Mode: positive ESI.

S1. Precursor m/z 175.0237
87.0078 1434 C3H3O3+ loss of C3H4O3;
111.0077 6597 C5H3O3+ loss of CH2O2 + H2O;
115.0027 1256 C4H3O4+ loss of C2H4O2;
129.0183 10000 C5H5O4+ loss of CH2O2;
139.0027 8560;
157.0133 1748 C6H5O5+ loss of H2O
Interpretation: The ion is C6H7O6+. May be an in-source fragment. Observed at 5.5 min.

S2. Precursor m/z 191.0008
81.0337 1307 C5H5O+;
82.0415 385;
98.9842 861;
99.0441 1135 C5H7O2+ loss of CO3S;
109.0285 2089 C6H5O2+ loss of H2O3S;
110.0363 10000 C6H6O2+•;
191.0008 925 C6H7O5S+ precursor
Interpretation: The ion is C6H7O5S+. May be an in-source fragment. Observed at 5.1 min.

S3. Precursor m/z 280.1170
87.0315 2893;
91.0543 3826 C7H7+;
120.0808 7144 C8H10N+;
130.0651 3037 C9H8N+;
131.0580 2781;
132.0807 3909 C9H10N+;
156.0808 2642 C11H10N+;
234.1124 10000 C13H16NO3+ loss of CH2O2;
262.1071 8452 C14H16NO4+ loss of H2O;
280.1184 4597 C14H18NO5+ precursor
Interpretation: Best ion formula, uncertain: C14H18NO5+. Observed at 5.7 min.

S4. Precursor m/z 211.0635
87.0264 2295 C4H7S+;
89.0233 1528 C3H5O3+;
93.0005 1807 C2H5O2S+;
105.0369 3308 C4H9OS+;
120.9954 10000 C3H5O3S+ loss of C4H10O2;
147.0475 1740 C6H11O2S+ loss of CH2O2 + H2O;
187.9165 7686;
193.0529 9917 C7H13O4S+ loss of H2O;
205.9273 8296;
211.0632 2732 C7H15O5S+ precursor
Interpretation: Ion C7H15O5S+, likely [M+H]+ of C7H14O5S; structure open. Observed at 4.2 min.

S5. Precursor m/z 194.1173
107.0492 1144 C7H7O+ loss of C4H9NO;
135.0441 9995 C8H7O2+ loss of C3H9N;
184.9564 512;
194.1176 10000 C11H16NO2+ precursor
Interpretation: The ion is C11H16NO2+. Observed at 4.0 min.

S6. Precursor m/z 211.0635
73.0287 1965 C3H5O2+;
87.0263 1379 C4H7S+;
93.0005 1733 C2H5O2S+;
105.0369 2172 C4H9OS+;
120.9954 10000 C3H5O3S+ loss of C4H10O2;
147.0473 1519 C6H11O2S+ loss of CH2O2 + H2O;
187.9164 3032;
193.0529 7422 C7H13O4S+ loss of H2O;
205.9273 3140;
211.0634 2262 C7H15O5S+ precursor
Interpretation: Ion C7H15O5S+, likely [M+H]+ of C7H14O5S; structure open. Observed at 4.7 min.

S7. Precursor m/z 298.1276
91.0542 2666 C7H7+;
120.0808 5386 C8H10N+;
130.0652 2203 C9H8N+;
132.0808 3279 C9H10N+;
156.0809 2072 C11H10N+;
166.0725 1991;
216.1019 1926 C13H14NO2+ loss of CH6O4;
234.1125 10000 C13H16NO3+ loss of CH2O2 + H2O;
262.1071 9277 C14H16NO4+ loss of 2 H2O;
280.1175 9653 C14H18NO5+ loss of H2O
Interpretation: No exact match. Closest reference: a known compound, O=CC(NC(Cc1ccccc1)C(=O)O)C(O)C(O)C(O)CO ([M+H]+ 328.1391), shifted by -30.0106 (-CH2O). Formula C14H19NO6, [M+H]+. The scaffold is a hypothesis. Observed at 5.7 min.

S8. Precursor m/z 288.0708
73.0286 1421 C3H5O2+;
116.0342 1149 C4H6NO3+;
128.0342 1790 C5H6NO3+;
154.0499 3091 C7H8NO3+;
170.0448 2059 C7H8NO4+;
172.0241 1439 C6H6NO5+;
172.0605 1885 C7H10NO4+;
198.0396 2849 C8H8NO5+ loss of C3H6O3;
216.0505 10000 C8H10NO6+ loss of C3H4O2;
288.0705 1791 C11H14NO8+ precursor
Interpretation: The ion is C11H14NO8+. Observed at 4.1 min.

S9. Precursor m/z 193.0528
87.0263 1316 C4H7S+;
89.0234 938 C3H5O3+;
93.0005 795 C2H5O2S+;
101.0234 943 C4H5O3+ loss of C3H8OS;
111.0441 762 C6H7O2+ loss of CH6O2S;
120.9955 3457 C3H5O3S+ loss of C4H8O;
129.0183 1337 C5H5O4+ loss of C2H8S;
147.0475 1285 C6H11O2S+ loss of CH2O2;
187.9277 1285;
193.0529 10000 C7H13O4S+ precursor
Interpretation: The ion is C7H13O4S+. This ion alone may not settle the call. Observed at 4.2 min.

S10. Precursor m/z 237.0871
94.0652 4370 C6H8N+;
118.0652 3521 C8H8N+;
120.0445 1610 C7H6NO+ from *c1ccccc1NC=O;
136.0758 8804 C8H10NO+;
146.0601 10000 C9H8NO+ loss of C2H5NO3;
150.0550 2551 C8H8NO2+ from *C(=O)c1ccccc1NC=O;
174.0551 7339 C10H8NO2+ loss of CH5NO2;
192.0657 6533 C10H10NO3+ loss of CH3NO;
202.0500 2510 C11H8NO3+ loss of H2O + NH3;
220.0607 2083 C11H10NO4+ loss of NH3
Interpretation: Putatively Formylkynurenine (C11H12N2O4, [M+H]+): O=CNc1ccccc1C(=O)CC(N)C(=O)O Isomers are not excluded. Class: Organooxygen compounds. Observed at 5.3 min.

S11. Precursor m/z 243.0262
71.0494 603 C4H7O+;
81.0337 4695 C5H5O+;
85.0285 445 C4H5O2+;
98.9842 10000 H4O4P+;
99.0441 2561 C5H7O2+;
109.0285 3359 C6H5O2+;
127.0390 756;
225.0161 1052;
243.0263 2063 C6H12O8P+ precursor
Interpretation: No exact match. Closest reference: 6-phosphogluconic acid, O=C(O)C(O)C(O)C(O)C(O)COP(=O)(O)O ([M+H-H2O]+ 259.0213), shifted by -15.9949 (-O). Ion formula C6H12O8P+. Treat the relationship as a lead only. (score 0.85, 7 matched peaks). Observed at 4.4 min.

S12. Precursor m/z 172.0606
84.0446 932 C4H6NO+ loss of C3H4O3;
85.0285 1748 C4H5O2+ loss of C3H5NO2;
86.0602 10000 C4H8NO+ loss of C3H2O3;
88.1122 3740;
125.9610 880;
126.0551 916 C6H8NO2+ loss of CH2O2;
148.9771 2175;
154.0500 3489 C7H8NO3+ loss of H2O;
154.0862 941;
172.0607 893 C7H10NO4+ precursor
Interpretation: Ion C7H10NO4+, likely [M+H]+ of C7H9NO4; structure open. Observed at 5.3 min.

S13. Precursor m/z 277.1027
84.0445 2524 C4H6NO+;
85.0285 751 C4H5O2+;
122.0600 817 C7H8NO+;
130.0499 6167 C5H8NO3+;
168.0656 10000 C8H10NO3+;
175.0036 1193;
196.0605 2869 C9H10NO4+ loss of CH7NO3;
214.0711 5273 C9H12NO5+ loss of CH5NO2;
231.0976 1487 C9H15N2O5+ loss of CH2O2;
277.1027 1326 C10H17N2O7+ precursor
Interpretation: The ion is C10H17N2O7+. Likely class: Carboxylic acids and derivatives. Observed at 5.5 min.

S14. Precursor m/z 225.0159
81.0336 6436 C5H5O+;
85.0285 466 C4H5O2+;
93.0701 739;
98.9842 4001 H4O4P+;
99.0440 1356 C5H7O2+;
109.0284 5156 C6H5O2+;
121.0648 1223;
127.0390 10000 C6H7O3+ loss of H3PO4;
179.0338 728;
225.0164 1934 C6H10O7P+ precursor
Interpretation: The ion is C6H10O7P+. Observed at 4.5 min.
Ranked candidates: O=P1(O)OCC2OC(O)C(O)C(O)C2O1 as [M+H-H2O]+: 0.06 | O=C1C=CC(C(O)COP(=O)(O)O)O1 as [M+H]+: 0.04 | O=C1COP(=O)(O)OCC(O)C(O)C1O as [M+H-H2O]+: 0.04 | none of these: 0.86

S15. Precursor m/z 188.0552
84.0445 663 C4H6NO+;
87.0077 312;
102.0549 1176 C4H8NO2+ loss of C3H2O3;
114.0549 3484 C5H8NO2+ loss of C2H2O3;
128.0705 334;
142.0499 10000 C6H8NO3+ loss of CH2O2;
170.0448 2261 C7H8NO4+ loss of H2O
Interpretation: The ion is C7H10NO5+. Likely class: Carboxylic acids and derivatives. Observed at 4.6 min.
Ranked candidates for C7H9NO5 [M+H]+: Macpca, O=C(O)CC(=O)NC1(C(=O)O)CC1: 0.22 | none of these: 0.78

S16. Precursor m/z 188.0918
70.0654 564 C4H8N+;
114.0914 1026 C6H12NO+ loss of C2H2O3;
142.0864 10000 C7H12NO2+ loss of CH2O2;
188.0918 1266 C8H14NO4+ precursor
Interpretation: Ion C8H14NO4+, likely [M+H]+ of C8H13NO4; structure open. Observed at 5.3 min.

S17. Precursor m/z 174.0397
84.0445 1583 C4H6NO+ loss of C2H2O4;
86.0237 3435 C3H4NO2+ loss of C3H4O3;
88.0393 1823 C3H6NO2+ loss of C3H2O3;
98.9841 884;
100.0393 2881 C4H6NO2+ loss of C2H2O3;
110.0237 2125 C5H4NO2+ loss of CH2O2 + H2O;
128.0342 6802 C5H6NO3+ loss of CH2O2;
132.0291 803 C4H6NO4+ loss of C2H2O;
146.0448 5601 C5H8NO4+ loss of CO;
174.0398 10000 C6H8NO5+ precursor
Interpretation: The ion is C6H8NO5+. Observed at 4.9 min.

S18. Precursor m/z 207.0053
81.0336 9565 C5H5O+;
98.9842 1637 H4O4P+;
99.0441 1422 C5H7O2+;
109.0284 10000 C6H5O2+ loss of H3PO4;
127.0389 1936 C6H7O3+ loss of HPO3;
207.0056 867 C6H8O6P+ precursor
Interpretation: The ion is C6H8O6P+. Observed at 4.5 min.

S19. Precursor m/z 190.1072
84.0809 5439 C5H10N+;
85.0648 9219 C5H9O+;
86.0601 1102 C4H8NO+;
102.0913 9136 C5H12NO+ loss of C3H4O3;
111.0020 1107;
144.1019 10000 C7H14NO2+ loss of CH2O2;
148.0967 2883 C6H14NO3+ loss of C2H2O;
154.0861 657 C8H12NO2+ loss of 2 H2O;
172.0968 1411 C8H14NO3+ loss of H2O;
190.1074 1157 C8H16NO4+ precursor
Interpretation: The ion is C8H16NO4+. Observed at 5.8 min.

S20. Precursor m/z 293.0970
74.0603 897 C3H8NO+;
86.0602 1541 C4H8NO+;
88.0393 933 C3H6NO2+;
102.0550 718 C4H8NO2+;
114.0550 1119 C5H8NO2+;
132.0655 8247 C5H10NO3+;
160.0605 10000 C6H10NO4+ from *CCN(CC(=O)O)CC(=O)O;
247.0926 326 C9H15N2O6+ loss of CH2O2;
293.0972 1113 C10H17N2O8+ precursor
Interpretation: Putatively EDTA (C10H16N2O8, [M+H]+): O=C(O)CN(CCN(CC(=O)O)CC(=O)O)CC(=O)O Regioisomers cannot be ruled out by MS2. Belongs to Organic acids and derivatives > Carboxylic acids and derivatives. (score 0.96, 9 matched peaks). Observed at 4.2 min.

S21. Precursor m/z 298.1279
91.0543 2333 C7H7+;
120.0808 4983 C8H10N+;
130.0653 2128 C9H8N+;
132.0809 3066 C9H10N+;
156.0810 1945 C11H10N+;
198.0913 2006 C13H12NO+;
234.1126 10000 C13H16NO3+ loss of CH2O2 + H2O;
252.1233 1874 C13H18NO4+ loss of CH2O2;
262.1073 9790 C14H16NO4+ loss of 2 H2O;
280.1176 9971 C14H18NO5+ loss of H2O
Interpretation: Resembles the [M+H]+ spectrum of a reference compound (O=CC(NC(Cc1ccccc1)C(=O)O)C(O)C(O)C(O)CO, m/z 328.1391); the precursor differs by -CH2O. So [M+H]+ of C14H19NO6. The formula is firmer than the structure. Observed at 5.2 min.

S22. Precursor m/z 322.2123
72.0810 4163 C4H10N+;
100.0758 563;
117.0335 730;
145.0284 4492;
146.1653 453;
177.0546 10000 C10H9O3+;
234.1124 7773 C13H16NO3+ loss of C4H12N2;
251.1393 679 C13H19N2O3+ loss of C4H9N;
305.1852 3435 C17H25N2O3+ loss of NH3;
322.2122 3188 C17H28N3O3+ precursor
Interpretation: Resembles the [M+H]+ spectrum of a known compound (NCCCCNCCCNC(=O)C=Cc1ccccc1, m/z 276.2070); the precursor differs by +CH2O2. Likely C17H27N3O3, observed as [M+H]+. The link is tentative. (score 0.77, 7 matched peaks). Observed at 4.9 min.

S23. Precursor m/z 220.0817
82.0653 2295 C5H8N+;
84.0446 5239 C4H6NO+;
85.0649 1903 C5H9O+;
90.0551 1461 C3H8NO2+;
110.0602 2249 C6H8NO+;
128.0707 4702 C6H10NO2+ loss of C2H4O4;
156.0657 10000 C7H10NO3+ loss of CH2O2 + H2O;
174.0763 6133 C7H12NO4+ loss of CH2O2;
202.1075 1115;
220.0818 1503 C8H14NO6+ precursor
Interpretation: Ion C8H14NO6+, likely [M+H]+ of C8H13NO6; structure open. Likely class: Carboxylic acids and derivatives. Observed at 5.2 min.
Ranked candidates for C8H13NO6 [M+H]+: 2-(1-carboxyethylamino)pentanedioic acid, CC(NC(CCC(=O)O)C(=O)O)C(=O)O: 0.38 | 2-(1-carboxypropylamino)butanedioic acid, CCC(NC(CC(=O)O)C(=O)O)C(=O)O: 0.05 | none of these: 0.57

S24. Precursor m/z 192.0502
86.0238 1971 C3H4NO2+;
87.0078 1084 C3H3O3+;
88.0394 3845 C3H6NO2+;
100.0393 952 C4H6NO2+ loss of C2H4O4;
106.0499 2261 C3H8NO3+ loss of C3H2O3;
128.0342 4170 C5H6NO3+ loss of CH2O2 + H2O;
132.0292 2346 C4H6NO4+ loss of C2H4O2;
146.0448 10000 C5H8NO4+ loss of CH2O2;
156.0290 1093 C6H6NO4+ loss of 2 H2O;
174.0399 5576 C6H8NO5+ loss of H2O
Interpretation: Ion C6H10NO6+, likely [M+H]+ of C6H9NO6; structure open. Likely class: Carboxylic acids and derivatives. Observed at 4.9 min.
Ranked candidates for C6H9NO6 [M+H]+: 2-amino-3-(2-carboxyacetyl)oxypropanoic acid, NC(COC(=O)CC(=O)O)C(=O)O: 0.23 | O=C(O)CC(=O)NC(CO)C(=O)O (in silico): 0.09 | none of these: 0.68

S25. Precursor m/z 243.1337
76.0394 370;
84.0445 7959 C4H6NO+;
86.0965 10000 C5H12N+;
90.9478 326;
129.0657 654 C5H9N2O2+;
132.1019 4951 C6H14NO2+;
141.0659 505 C6H9N2O2+;
197.1284 4609 C10H17N2O2+ loss of CH2O2;
219.9667 355;
243.1336 967 C11H19N2O4+ precursor
Interpretation: Ion C11H19N2O4+, likely [M+H]+ of C11H18N2O4; structure open. Likely class: Carboxylic acids and derivatives. Observed at 4.0 min.
Ranked candidates for C11H18N2O4 [M+H]+: 3-(5-butan-2-yl-3,6-dioxopiperazin-2-yl)propanoic acid, CCC(C)C1NC(=O)C(CCC(=O)O)NC1=O: 0.05 | PyroglutamylIsoleucine, CCC(C)C(NC(=O)C1CCC(=O)N1)C(=O)O: 0.05 | Pyroglutamylleucine, CC(C)CC(NC(=O)C1CCC(=O)N1)C(=O)O: 0.05 | none of these: 0.85

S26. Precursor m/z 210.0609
86.0603 695;
105.0172 676;
111.0080 713 C5H3O3+ loss of CH9NO4;
129.0182 10000 C5H5O4+ loss of CH7NO3;
139.0027 2617;
147.0289 3613 C5H7O5+ loss of CH5NO2;
157.0133 5112 C6H5O5+ loss of 2 H2O + NH3;
175.0241 1044 C6H7O6+ loss of H2O + NH3;
186.9675 1163
Interpretation: The ion is C6H12NO7+. Likely class: Carboxylic acids and derivatives. Observed at 5.5 min.

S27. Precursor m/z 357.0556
70.0654 516;
176.9923 6895 C3H7NaO5P+;
195.0029 2225 C3H9NaO6P+;
203.0525 3013 C6H12NaO6+;
258.8886 670;
265.0081 2593 C6H11NaO8P+ loss of C3H8O3;
276.8977 569;
283.0187 650 C6H13NaO9P+ loss of C3H6O2;
338.8547 740;
357.0558 10000 C9H19NaO11P+ precursor
Interpretation: Ion C9H19NaO11P+, likely [M+Na]+ of C9H19O11P; structure open. Observed at 4.2 min.
Ranked candidates for C9H19O11P [M+Na]+: Glycerylphosphoinositol, O=P(O)(OCC(O)CO)OC1C(O)C(O)C(O)C(O)C1O: 0.40 | O=P(O)(OC(CO)CO)OC1C(O)C(O)C(O)C(O)C1O (in silico): 0.05 | O=P(O)(OCC(O)CO)OC1OC(CO)C(O)C(O)C1O: 0.04 | none of these: 0.51

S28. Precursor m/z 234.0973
85.0285 2505 C4H5O2+;
86.0602 10000 C4H8NO+;
87.0442 871 C4H7O2+;
104.0707 1061 C4H10NO2+;
128.0706 466 C6H10NO2+;
146.0813 741 C6H12NO3+ loss of C3H4O3;
170.0813 598 C8H12NO3+ loss of CH2O2 + H2O;
188.0919 839 C8H14NO4+ loss of CH2O2;
198.0762 511 C9H12NO4+ loss of 2 H2O;
234.0960 699 C9H16NO6+ precursor
Interpretation: Ion C9H16NO6+, likely [M+H]+ of C9H15NO6; structure open. Likely class: Carboxylic acids and derivatives. Observed at 5.3 min.
Ranked candidates for C9H15NO6 [M+H]+: O=C(O)CCCNC(=O)CCC(O)C(=O)O (in silico): 0.14 | O=C(O)CCCNC(=O)C(O)CCC(=O)O (in silico): 0.03 | none of these: 0.83

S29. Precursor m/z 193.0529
73.0287 1085 C3H5O2+;
87.0263 1373 C4H7S+;
89.0232 839 C3H5O3+;
93.0006 1051 C2H5O2S+;
105.0366 560 C4H9OS+ loss of C3H4O3;
120.9953 4729 C3H5O3S+ loss of C4H8O;
129.0182 572 C5H5O4+ loss of C2H8S;
147.0472 1593 C6H11O2S+ loss of CH2O2;
187.9275 1619;
193.0527 10000 C7H13O4S+ precursor
Interpretation: The ion is C7H13O4S+. This ion alone may not settle the call. Observed at 4.8 min.

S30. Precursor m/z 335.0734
81.0336 1398 C5H5O+;
98.9841 10000 H4O4P+;
109.0284 1799 C6H5O2+;
127.0390 331;
163.0598 437 C6H11O5+;
173.0210 2017 C3H10O6P+;
236.9407 605;
254.9512 751;
261.0367 1990 C6H14O9P+ loss of C3H6O2;
335.0736 698 C9H20O11P+ precursor
Interpretation: Ion C9H20O11P+, likely [M+H]+ of C9H19O11P; structure open. Likely class: Glycerophospholipids. Observed at 4.4 min.
Ranked candidates for C9H19O11P [M+H]+: Glycerylphosphoinositol, O=P(O)(OCC(O)CO)OC1C(O)C(O)C(O)C(O)C1O: 0.39 | O=P(O)(OCC(O)CO)OC1OC(CO)C(O)C(O)C1O: 0.04 | O=P(O)(OC(CO)CO)OC1C(O)C(O)C(O)C(O)C1O (in silico): 0.03 | none of these: 0.54

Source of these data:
Sample origin: Solanum lycopersicum
MS platform: Q Exactive
Preparation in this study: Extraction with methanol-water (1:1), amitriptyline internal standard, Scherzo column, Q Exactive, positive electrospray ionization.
Sample metadata: method: Scherzo column, positive ESI, Q Exactive; extract: methanol-water (1:1); material: Leaves
Study: Tomato Endophyte Positive Mode
